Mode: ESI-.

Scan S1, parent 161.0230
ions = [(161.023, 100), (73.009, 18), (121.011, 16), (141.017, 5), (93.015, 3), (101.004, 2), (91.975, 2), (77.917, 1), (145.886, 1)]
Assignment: Composition C7H4F3O-; not identified further. Likely class: Benzene and substituted derivatives. Retention time: 48 s. CE 53.
Peaks: 141.017 C7H3F2O-; 161.023 C7H4F3O- precursor

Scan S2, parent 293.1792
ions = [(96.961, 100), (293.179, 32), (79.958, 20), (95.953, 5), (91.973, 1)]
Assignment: C14H29O4S-; most likely C14H30O4S as [M-H]-. No structure assigned. Likely class: Organic sulfuric acids and derivatives. Retention time: 51 s. CE 53.
Peaks: 96.961 HO4S-; 293.179 C14H29O4S- precursor
Chance of each structure for C14H30O4S [M-H]-: Myristyl sulfate, CCCCCCCCCCCCCCOS(=O)(=O)O: 30%; sodium-tetradecyl-sulfate, CCCCC(CC)CCC(CC(C)C)OS(=O)(=O)O: 14%; not listed: 56%

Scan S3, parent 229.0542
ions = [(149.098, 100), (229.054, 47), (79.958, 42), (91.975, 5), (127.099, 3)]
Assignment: C10H13O4S-; most likely C10H14O4S as [M-H]-. No structure assigned. Likely class: Organic sulfuric acids and derivatives. Retention time: 52 s. CE 53.
Peaks: 149.098 C10H13O-; 229.054 C10H13O4S- precursor
Chance of each structure for C10H14O4S [M-H]-: thymol sulfate, Cc1ccc(C(C)C)c(OS(=O)(=O)O)c1: 7%; (4-tert-butylphenyl) hydrogen sulfate, CC(C)(C)c1ccc(OS(=O)(=O)O)cc1 (in silico): 3%; not listed: 90%

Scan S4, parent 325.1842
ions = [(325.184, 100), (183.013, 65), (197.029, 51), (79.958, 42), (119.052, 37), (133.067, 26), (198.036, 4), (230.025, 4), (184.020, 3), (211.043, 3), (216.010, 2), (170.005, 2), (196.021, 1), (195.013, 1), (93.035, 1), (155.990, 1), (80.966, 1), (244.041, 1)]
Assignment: C18H29O3S-; most likely C18H30O3S as [M-H]-. No structure assigned. Likely class: Benzene and substituted derivatives. Retention time: 58 s. CE 53.
Peaks: 133.067 C9H9O-; 183.013 C8H7O3S-; 197.029 C9H9O3S-; 211.043 C10H11O3S-; 325.184 C18H29O3S- precursor
Chance of each structure for C18H30O3S [M-H]-: 4-dodecan-3-ylbenzenesulfonic acid, CCCCCCCCCC(CC)c1ccc(S(=O)(=O)O)cc1: 13%; not listed: 87%

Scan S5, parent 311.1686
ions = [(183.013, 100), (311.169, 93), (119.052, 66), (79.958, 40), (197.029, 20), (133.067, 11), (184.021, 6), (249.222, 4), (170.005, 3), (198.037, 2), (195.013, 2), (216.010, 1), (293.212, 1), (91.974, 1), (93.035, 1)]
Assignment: C17H27O3S-; most likely C17H28O3S as [M-H]-. No structure assigned. Likely class: Benzene and substituted derivatives. Retention time: 59 s. CE 53.
Peaks: 119.052 C8H7O-; 133.067 C9H9O-; 183.013 C8H7O3S-; 197.029 C9H9O3S-; 311.169 C17H27O3S- precursor
Chance of each structure for C17H28O3S [M-H]-: 4-undecan-3-ylbenzenesulfonic acid, CCCCCCCCC(CC)c1ccc(S(=O)(=O)O)cc1: 13%; 4-undecan-6-ylbenzenesulfonic acid, CCCCCC(CCCCC)c1ccc(S(=O)(=O)O)cc1: 11%; C11-LAS, CCCCCCC(CCCC)c1ccc(S(=O)(=O)O)cc1: 7%; 4-undecan-2-ylbenzenesulfonic acid, CCCCCCCCCC(C)c1ccc(S(=O)(=O)O)cc1: 7%; not listed: 62%

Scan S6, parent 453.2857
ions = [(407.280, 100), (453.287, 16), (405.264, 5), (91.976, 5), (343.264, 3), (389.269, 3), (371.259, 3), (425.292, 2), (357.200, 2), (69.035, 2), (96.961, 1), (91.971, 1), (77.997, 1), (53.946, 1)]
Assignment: Composition C25H41O7-; not identified further. Likely class: Steroids and steroid derivatives. Retention time: 61 s. CE 53.
Peaks: 407.280 C24H39O5-; 453.287 C25H41O7- precursor

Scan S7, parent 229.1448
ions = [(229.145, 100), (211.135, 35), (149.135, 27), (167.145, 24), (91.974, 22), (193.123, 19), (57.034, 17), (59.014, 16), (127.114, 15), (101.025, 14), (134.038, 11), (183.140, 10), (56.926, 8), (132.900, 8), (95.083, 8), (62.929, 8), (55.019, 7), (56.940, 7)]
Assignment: Composition C12H21O4-; not identified further. Retention time: 62 s. CE 53.
Peaks: 55.019 C3H3O-; 57.034 C3H5O-; 59.014 C2H3O2-; 101.025 C4H5O3-; 127.114 C8H15O-; 149.135 C11H17-; 167.145 C11H19O-; 183.140 C11H19O2-; 193.123 C12H17O2-; 211.135 C12H19O3-; 229.145 C12H21O4- precursor

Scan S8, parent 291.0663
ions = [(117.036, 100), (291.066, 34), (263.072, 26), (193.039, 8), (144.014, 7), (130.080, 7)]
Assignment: Best structure, with high confidence: Polyporic acid, O=C1C(O)=C(c2ccccc2)C(=O)C(O)=C1c1ccccc1 (C18H12O4, [M-H]-). Retention time: 68 s. CE 53.
Peaks: 117.036 C8H5O-; 263.072 C17H11O3-; 291.066 C18H11O4- precursor
Chance of each structure for C18H12O4 [M-H]-: Polyporic acid, O=C1C(O)=C(c2ccccc2)C(=O)C(O)=C1c1ccccc1: 95%; not listed: 5%

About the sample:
Organism or sample type: Rattus norvegicus
Mass spectrometer: Thermo Q Exactive Orbitrap
Preparation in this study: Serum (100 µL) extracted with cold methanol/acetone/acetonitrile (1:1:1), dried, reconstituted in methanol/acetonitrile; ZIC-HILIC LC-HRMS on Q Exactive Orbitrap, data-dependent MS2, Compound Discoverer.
Treatment: fluoxetine
Material: serum
Health: control (group housed)
Dose: 15 mg/kg/day
Time: 3 weeks treatment
Study: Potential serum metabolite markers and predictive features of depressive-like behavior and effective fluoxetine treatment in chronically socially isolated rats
